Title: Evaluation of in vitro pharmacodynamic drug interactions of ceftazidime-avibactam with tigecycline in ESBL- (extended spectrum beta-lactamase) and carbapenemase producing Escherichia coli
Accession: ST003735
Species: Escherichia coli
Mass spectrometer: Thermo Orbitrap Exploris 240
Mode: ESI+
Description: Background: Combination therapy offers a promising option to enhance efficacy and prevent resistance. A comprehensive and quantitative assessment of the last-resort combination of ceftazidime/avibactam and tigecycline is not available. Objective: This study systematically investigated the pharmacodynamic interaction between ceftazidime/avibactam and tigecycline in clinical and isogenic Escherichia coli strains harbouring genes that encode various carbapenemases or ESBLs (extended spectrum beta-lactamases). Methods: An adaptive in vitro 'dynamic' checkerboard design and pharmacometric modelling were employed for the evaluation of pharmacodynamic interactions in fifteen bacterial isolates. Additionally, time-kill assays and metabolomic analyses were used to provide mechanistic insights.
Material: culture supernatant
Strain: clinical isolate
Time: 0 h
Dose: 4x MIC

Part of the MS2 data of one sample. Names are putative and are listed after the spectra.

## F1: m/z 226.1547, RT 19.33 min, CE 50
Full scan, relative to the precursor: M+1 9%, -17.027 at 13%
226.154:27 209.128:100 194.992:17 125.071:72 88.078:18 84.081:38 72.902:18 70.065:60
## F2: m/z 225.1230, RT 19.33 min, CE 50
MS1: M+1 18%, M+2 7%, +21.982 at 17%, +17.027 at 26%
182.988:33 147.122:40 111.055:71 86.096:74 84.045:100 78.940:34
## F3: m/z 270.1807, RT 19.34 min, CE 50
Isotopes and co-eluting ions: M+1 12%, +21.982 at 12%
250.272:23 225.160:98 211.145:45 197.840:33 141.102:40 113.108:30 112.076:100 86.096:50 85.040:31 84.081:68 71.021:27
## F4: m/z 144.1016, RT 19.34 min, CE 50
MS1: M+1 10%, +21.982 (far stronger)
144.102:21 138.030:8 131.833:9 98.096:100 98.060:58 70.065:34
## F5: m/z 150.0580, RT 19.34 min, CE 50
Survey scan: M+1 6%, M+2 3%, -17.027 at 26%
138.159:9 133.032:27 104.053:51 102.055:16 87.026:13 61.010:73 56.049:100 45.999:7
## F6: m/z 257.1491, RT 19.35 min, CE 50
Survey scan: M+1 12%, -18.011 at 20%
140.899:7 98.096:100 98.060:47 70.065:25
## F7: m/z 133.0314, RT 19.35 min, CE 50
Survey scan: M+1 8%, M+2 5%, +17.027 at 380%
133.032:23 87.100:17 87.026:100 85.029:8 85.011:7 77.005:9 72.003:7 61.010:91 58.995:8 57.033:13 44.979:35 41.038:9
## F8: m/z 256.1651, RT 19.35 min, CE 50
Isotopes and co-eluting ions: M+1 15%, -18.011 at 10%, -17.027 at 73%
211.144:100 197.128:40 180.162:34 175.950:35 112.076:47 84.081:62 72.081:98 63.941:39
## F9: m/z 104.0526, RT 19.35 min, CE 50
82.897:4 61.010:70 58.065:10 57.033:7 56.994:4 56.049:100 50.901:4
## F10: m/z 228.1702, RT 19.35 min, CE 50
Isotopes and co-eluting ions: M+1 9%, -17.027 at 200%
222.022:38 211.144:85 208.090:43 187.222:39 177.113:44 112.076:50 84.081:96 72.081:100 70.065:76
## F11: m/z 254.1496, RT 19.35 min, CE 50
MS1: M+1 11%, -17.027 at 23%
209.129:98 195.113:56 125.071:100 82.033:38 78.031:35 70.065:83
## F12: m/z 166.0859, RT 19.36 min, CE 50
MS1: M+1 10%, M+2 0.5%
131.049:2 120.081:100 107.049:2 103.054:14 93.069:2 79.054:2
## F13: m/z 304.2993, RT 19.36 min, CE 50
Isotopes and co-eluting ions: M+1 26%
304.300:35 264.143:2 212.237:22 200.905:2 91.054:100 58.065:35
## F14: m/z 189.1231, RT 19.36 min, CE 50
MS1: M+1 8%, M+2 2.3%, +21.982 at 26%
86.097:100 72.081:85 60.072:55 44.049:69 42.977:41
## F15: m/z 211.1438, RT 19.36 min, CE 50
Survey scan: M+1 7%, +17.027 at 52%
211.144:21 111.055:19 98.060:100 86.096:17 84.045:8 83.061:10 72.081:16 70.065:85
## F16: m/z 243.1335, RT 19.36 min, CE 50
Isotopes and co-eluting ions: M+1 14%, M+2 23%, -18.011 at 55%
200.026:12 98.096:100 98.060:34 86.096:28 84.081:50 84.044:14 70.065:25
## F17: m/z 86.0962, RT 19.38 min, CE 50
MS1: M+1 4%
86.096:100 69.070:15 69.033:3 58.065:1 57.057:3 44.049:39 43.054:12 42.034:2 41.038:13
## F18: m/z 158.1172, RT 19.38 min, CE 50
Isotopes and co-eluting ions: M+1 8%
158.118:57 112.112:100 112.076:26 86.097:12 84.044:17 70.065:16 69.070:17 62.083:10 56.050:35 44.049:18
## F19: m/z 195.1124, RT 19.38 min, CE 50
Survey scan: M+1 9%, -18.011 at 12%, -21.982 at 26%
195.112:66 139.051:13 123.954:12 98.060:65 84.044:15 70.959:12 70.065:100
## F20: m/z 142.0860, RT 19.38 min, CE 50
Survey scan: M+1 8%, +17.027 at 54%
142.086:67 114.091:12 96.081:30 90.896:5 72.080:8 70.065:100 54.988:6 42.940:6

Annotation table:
F1 (226.1547): Likely formula C11H19N3O2 ([M+H]+, ion C11H20N3O2+). Likely class: Carboxylic acids and derivatives.
Ranked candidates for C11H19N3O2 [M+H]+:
  NCCCCC1NC(=O)C2CCCN2C1=O 0.30
  something else 0.70
Annotated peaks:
  70.065 C4H8N+
  84.081 C5H10N+
  125.071 C6H9N2O+
  209.128 C11H17N2O2+
  226.154 C11H20N3O2+ precursor
F2 (225.1230): The ion is C11H17N2O3+.
Annotated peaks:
  84.045 C4H6NO+
  86.096 C5H12N+
  111.055 C5H7N2O+
F3 (270.1807): The ion is C13H24N3O3+.
Annotated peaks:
  84.081 C5H10N+
  85.040 C3H5N2O+
  86.096 C5H12N+
  112.076 C6H10NO+
  113.108 C6H13N2+
  141.102 C7H13N2O+
  211.145 C11H19N2O2+
  225.160 C12H21N2O2+
F4 (144.1016): The ion is C7H14NO2+. Likely class: Carboxylic acids and derivatives.
Annotated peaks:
  70.065 C4H8N+
  98.060 C5H8NO+
  98.096 C6H12N+
  144.102 C7H14NO2+ precursor
F5 (150.0580): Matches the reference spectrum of Methionine. Formula C5H11NO2S, ion [M+H]+, structure CSCCC(N)C(=O)O.
Annotated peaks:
  56.049 C3H6N+
  61.010 C2H5S+
  87.026 C4H7S+
  102.055 C4H8NO2+
  104.053 C4H10NS+
  133.032 C5H9O2S+
F6 (257.1491): The ion is C12H21N2O4+.
Annotated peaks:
  70.065 C4H8N+
  98.060 C5H8NO+
  98.096 C6H12N+
F7 (133.0314): The ion is C5H9O2S+.
Annotated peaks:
  41.038 C3H5+
  44.979 CHS+
  57.033 C3H5O+
  58.995 C2H3S+
  61.010 C2H5S+
  77.005 C2H5OS+
  85.011 C4H5S+
  85.029 C4H5O2+
  87.026 C4H7S+
  133.032 C5H9O2S+ precursor
F8 (256.1651): Best ion formula, uncertain: C12H22N3O3+.
Annotated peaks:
  72.081 C4H10N+
  84.081 C5H10N+
  112.076 C6H10NO+
  197.128 C10H17N2O2+
  211.144 C11H19N2O2+
F9 (104.0526): The ion is C4H10NS+. May be an in-source fragment.
Annotated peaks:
  56.049 C3H6N+
  58.065 C3H8N+
  61.010 C2H5S+
F10 (228.1702): Best ion formula, uncertain: C11H22N3O2+.
Annotated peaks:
  70.065 C4H8N+
  72.081 C4H10N+
  84.081 C5H10N+
  112.076 C6H10NO+
  211.144 C11H19N2O2+
F11 (254.1496): Best ion formula, uncertain: C12H20N3O3+.
Annotated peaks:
  70.065 C4H8N+
  125.071 C6H9N2O+
  195.113 C10H15N2O2+
  209.129 C11H17N2O2+
F12 (166.0859): [M+H]+ of Phenylalanine (C9H11NO2); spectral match. NC(Cc1ccccc1)C(=O)O. (Carboxylic acids and derivatives).
Annotated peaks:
  79.054 C6H7+
  93.069 C7H9+
  103.054 C8H7+
  107.049 C7H7O+
  120.081 C8H10N+
  131.049 C9H7O+
F13 (304.2993): Benzododecinium, CCCCCCCCCCCC[N+](C)(C)Cc1ccccc1 or a close isomer (C21H38N, [M]+). Likely class: Benzene and substituted derivatives.
Ranked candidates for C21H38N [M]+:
  Benzododecinium, CCCCCCCCCCCC[N+](C)(C)Cc1ccccc1 0.97
  something else 0.03
Annotated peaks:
  58.065 C3H8N+
  91.054 C7H7+
  212.237 C14H30N+
  304.300 C21H38N+ precursor
F14 (189.1231): The ion is C8H17N2O3+.
Annotated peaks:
  44.049 C2H6N+
  72.081 C4H10N+
  86.097 C5H12N+
F15 (211.1438): The ion is C11H19N2O2+. Likely class: Carboxylic acids and derivatives.
Annotated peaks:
  70.065 C4H8N+
  72.081 C4H10N+
  83.061 C4H7N2+
  84.045 C4H6NO+
  86.096 C5H12N+
  98.060 C5H8NO+
  111.055 C5H7N2O+
  211.144 C11H19N2O2+ precursor
F16 (243.1335): The ion is C11H19N2O4+.
Annotated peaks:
  70.065 C4H8N+
  84.044 C4H6NO+
  84.081 C5H10N+
  86.096 C5H12N+
  98.060 C5H8NO+
  98.096 C6H12N+
F17 (86.0962): The ion is C5H12N+. May be an in-source fragment.
Annotated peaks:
  41.038 C3H5+
  42.034 C2H4N+
  43.054 C3H7+
  44.049 C2H6N+
  69.070 C5H9+
  86.096 C5H12N+ precursor
F18 (158.1172): Likely formula C8H15NO2 ([M+H]+, ion C8H16NO2+). Likely class: Carboxylic acids and derivatives.
Ranked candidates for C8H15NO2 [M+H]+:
  2-(ethenylamino)-4-methylpentanoic acid, C=CNC(CC(C)C)C(=O)O 0.19
  2-methyl-4-(2-methylpropyl)-1,3-oxazolidin-5-one, CC(C)CC1NC(C)OC1=O 0.09
  2-(pentylideneamino)propanoic acid, CCCCC=NC(C)C(=O)O 0.06
  C=CNC(C(=O)O)C(C)CC (in silico) 0.05
  something else 0.61
Annotated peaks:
  44.049 C2H6N+
  56.050 C3H6N+
  69.070 C5H9+
  70.065 C4H8N+
  84.044 C4H6NO+
  86.097 C5H12N+
  112.076 C6H10NO+
  112.112 C7H14N+
  158.118 C8H16NO2+ precursor
F19 (195.1124): The ion is C10H15N2O2+.
Annotated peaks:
  70.065 C4H8N+
  84.044 C4H6NO+
  98.060 C5H8NO+
  195.112 C10H15N2O2+ precursor
F20 (142.0860): The ion is C7H12NO2+.
Annotated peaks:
  70.065 C4H8N+
  72.080 C4H10N+
  96.081 C6H10N+
  114.091 C6H12NO+
  142.086 C7H12NO2+ precursor
